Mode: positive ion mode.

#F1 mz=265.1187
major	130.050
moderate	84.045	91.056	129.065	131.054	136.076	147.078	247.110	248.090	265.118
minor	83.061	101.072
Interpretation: Phenylacetylglutamine, C13H16N2O4, [M+H]+, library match (level 2). SMILES N=C(O)CCC(N=C(O)Cc1ccccc1)C(=O)O No standard was run, so an isomer is possible. RT = 2.5 min.
Peak assignments: 265.118 C13H17N2O4+ precursor; 136.076 C8H10NO+ from *N=C(O)Cc1ccccc1; 130.050 C5H8NO3+ from *C(CCC(=N)O)C(=O)O; 129.065 C5H9N2O2+ (C8H8O2 lost); 84.045 C4H6NO+ (C9H11NO3 lost)

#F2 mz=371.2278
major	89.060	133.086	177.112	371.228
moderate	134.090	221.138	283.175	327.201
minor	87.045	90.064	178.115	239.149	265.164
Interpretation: Composition C16H35O9+; not identified further. RT = 2.7 min.
Peak assignments: 371.228 C16H35O9+ precursor; 327.201 C14H31O8+ (C2H4O lost); 283.175 C12H27O7+ (C4H8O2 lost); 265.164 C12H25O6+ (C4H10O3 lost); 221.138 C10H21O5+ (C6H14O4 lost); 89.060 C4H9O2+

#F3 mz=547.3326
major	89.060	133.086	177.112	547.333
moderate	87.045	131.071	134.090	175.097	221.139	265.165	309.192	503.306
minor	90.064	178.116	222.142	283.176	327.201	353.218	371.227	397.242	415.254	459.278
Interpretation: Composition C24H51O13+; not identified further. RT = 3.1 min.
Peak assignments: 547.333 C24H51O13+ precursor; 503.306 C22H47O12+ (C2H4O lost); 459.278 C20H43O11+ (C4H8O2 lost); 397.242 C18H37O9+ (C6H14O4 lost); 353.218 C16H33O8+ (C8H18O5 lost); 309.192 C14H29O7+; 265.165 C12H25O6+; 221.139 C10H21O5+; 175.097 C8H15O4+; 89.060 C4H9O2+; 87.045 C4H7O2+

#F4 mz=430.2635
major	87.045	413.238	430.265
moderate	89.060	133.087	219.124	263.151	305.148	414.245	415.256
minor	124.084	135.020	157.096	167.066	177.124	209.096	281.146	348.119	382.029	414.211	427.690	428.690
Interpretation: Ion C18H40NO10+, likely [M+NH4]+ of C18H36O10; structure open. RT = 3.1 min.
Peak assignments: 430.265 C18H40NO10+ precursor; 413.238 C18H37O10+ (NH3 lost); 209.096 C15H13O+; 89.060 C4H9O2+; 87.045 C4H7O2+
Ranked candidates for C18H36O10 [M+NH4]+: CC(=O)OCCOCCOCCOCCOCCOCCOCCOCCO (in silico) 0.20; something else 0.80

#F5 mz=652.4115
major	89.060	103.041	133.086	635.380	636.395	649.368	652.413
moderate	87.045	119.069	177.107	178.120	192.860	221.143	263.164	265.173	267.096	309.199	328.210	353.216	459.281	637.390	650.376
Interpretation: Composition C28H62NO15+; not identified further. RT = 3.3 min.
Peak assignments: 652.413 C28H62NO15+ precursor; 635.380 C28H59O15+ (NH3 lost); 459.281 C20H43O11+ (C8H19NO4 lost); 353.216 C16H33O8+; 328.210 C17H30NO5+; 263.164 C16H23O3+; 119.069 C5H11O3+; 89.060 C4H9O2+

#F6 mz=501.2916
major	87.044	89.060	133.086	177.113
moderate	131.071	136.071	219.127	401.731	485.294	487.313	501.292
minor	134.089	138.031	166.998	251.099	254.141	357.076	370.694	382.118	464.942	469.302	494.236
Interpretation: Composition C22H45O12+; not identified further. Likely class: Carboxylic acids and derivatives. RT = 3.3 min.
Peak assignments: 501.292 C22H45O12+ precursor; 89.060 C4H9O2+; 87.044 C4H7O2+

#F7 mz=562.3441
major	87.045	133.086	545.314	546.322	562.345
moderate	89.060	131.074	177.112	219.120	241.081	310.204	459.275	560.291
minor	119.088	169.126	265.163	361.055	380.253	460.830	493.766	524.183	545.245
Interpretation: Ion C24H52NO13+, likely [M+NH4]+ of C24H48O13; structure open. RT = 3.4 min.
Peak assignments: 562.345 C24H52NO13+ precursor; 545.314 C24H49O13+ (NH3 lost); 265.163 C12H25O6+; 89.060 C4H9O2+; 87.045 C4H7O2+
Ranked candidates for C24H48O13 [M+NH4]+: CC(=O)OCCOCCOCCOCCOCCOCCOCCOCCOCCOCCOCCO (in silico) 0.21; something else 0.79

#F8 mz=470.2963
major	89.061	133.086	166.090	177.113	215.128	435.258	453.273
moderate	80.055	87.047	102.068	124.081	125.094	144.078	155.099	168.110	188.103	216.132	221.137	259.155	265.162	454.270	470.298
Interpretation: Ion C21H44NO10+, likely [M+NH4]+ of C21H40O10; structure open. RT = 3.9 min.
Peak assignments: 470.298 C21H44NO10+ precursor; 435.258 C21H39O9+ (H2O + NH3 lost); 221.137 C10H21O5+; 215.128 C11H19O4+
Ranked candidates for C21H40O10 [M+NH4]+: O=C(O)CCCCCCCC(=O)OCCOCCOCCOCCOCCOCCO (in silico) 0.17; something else 0.83

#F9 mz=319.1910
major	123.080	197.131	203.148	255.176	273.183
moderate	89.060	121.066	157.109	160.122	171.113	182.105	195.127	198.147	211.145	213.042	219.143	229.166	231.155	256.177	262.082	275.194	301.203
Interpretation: Composition C19H27O4+; not identified further. RT = 4.3 min.
Peak assignments: 273.183 C18H25O2+ (CH2O2 lost); 197.131 C15H17+ (C4H10O4 lost); 123.080 C8H11O+ (C11H16O3 lost)

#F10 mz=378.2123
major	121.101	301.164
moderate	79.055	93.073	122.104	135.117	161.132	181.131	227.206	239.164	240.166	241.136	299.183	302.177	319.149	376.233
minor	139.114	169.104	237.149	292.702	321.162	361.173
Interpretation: Ion C17H32NO8+, likely [M+NH4]+ of C17H28O8; structure open. RT = 4.7 min.
Peak assignments: 301.164 C15H25O6+ (C2H7NO2 lost); 299.183 C16H27O5+ (CH5NO3 lost); 239.164 C14H23O3+ (C3H9NO5 lost); 237.149 C14H21O3+ (C3H11NO5 lost); 161.132 C12H17+; 135.117 C10H15+; 121.101 C9H13+; 79.055 C6H7+
Ranked candidates for C17H28O8 [M+NH4]+: [5-acetyloxy-3,3-bis(2-acetyloxyethyl)pentyl] acetate, CC(=O)OCCC(CCOC(C)=O)(CCOC(C)=O)CCOC(C)=O 0.14; 4,6,8-triacetyloxynonan-2-yl acetate, CC(=O)OC(C)CC(CC(CC(C)OC(C)=O)OC(C)=O)OC(C)=O 0.11; [(2R,3R,4R,5S)-3,4,5-triacetyloxynonan-2-yl] acetate, CCCCC(OC(C)=O)C(OC(C)=O)C(OC(C)=O)C(C)OC(C)=O 0.06; CC(=O)OCC(CCCCCC(COC(C)=O)OC(C)=O)OC(C)=O (in silico) 0.03; something else 0.66

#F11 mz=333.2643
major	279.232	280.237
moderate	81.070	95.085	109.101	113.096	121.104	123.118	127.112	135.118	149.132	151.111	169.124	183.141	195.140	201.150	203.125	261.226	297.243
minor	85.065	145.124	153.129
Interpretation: Ion C18H37O5+, likely [M+H]+ of C18H36O5; structure open. RT = 4.9 min.
Peak assignments: 297.243 C18H33O3+ (2 H2O lost); 279.232 C18H31O2+ (3 H2O lost); 151.111 C10H15O+ (C8H22O4 lost); 149.132 C11H17+ (C7H20O5 lost); 135.118 C10H15+ (C8H22O5 lost); 127.112 C8H15O+; 113.096 C7H13O+; 109.101 C8H13+; 95.085 C7H11+; 81.070 C6H9+
Ranked candidates for C18H36O5 [M+H]+: 10,11,12-trihydroxyoctadecanoic acid, CCCCCCC(O)C(O)C(O)CCCCCCCCC(=O)O 0.09; 9,11,12-trihydroxyoctadecanoic acid, CCCCCCC(O)C(O)CC(O)CCCCCCCC(=O)O 0.04; 9,10,12-trihydroxyoctadecanoic acid, CCCCCCC(O)CC(O)C(O)CCCCCCCC(=O)O 0.04; Isophloionolic acid, O=C(O)CCCCCCCC(O)C(O)CCCCCCCCO 0.03; something else 0.80

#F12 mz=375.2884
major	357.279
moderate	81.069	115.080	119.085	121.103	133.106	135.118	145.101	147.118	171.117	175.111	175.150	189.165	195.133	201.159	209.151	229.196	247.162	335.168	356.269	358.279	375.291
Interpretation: Composition C24H39O3+; not identified further. RT = 5.5 min.
Peak assignments: 375.291 C24H39O3+ precursor; 357.279 C24H37O2+ (H2O lost); 175.111 C12H15O+; 171.117 C13H15+; 145.101 C11H13+; 119.085 C9H11+; 81.069 C6H9+

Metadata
Species: Homo sapiens
MS platform: maXis impact HD
Study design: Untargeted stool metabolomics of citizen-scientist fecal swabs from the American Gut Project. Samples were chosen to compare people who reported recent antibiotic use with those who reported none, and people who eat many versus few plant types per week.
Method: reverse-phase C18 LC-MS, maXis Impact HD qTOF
Extract: 90% ethanol-water
Material: stool (fecal swab)
Dataset: American Gut Phase 1 - Metabolomics
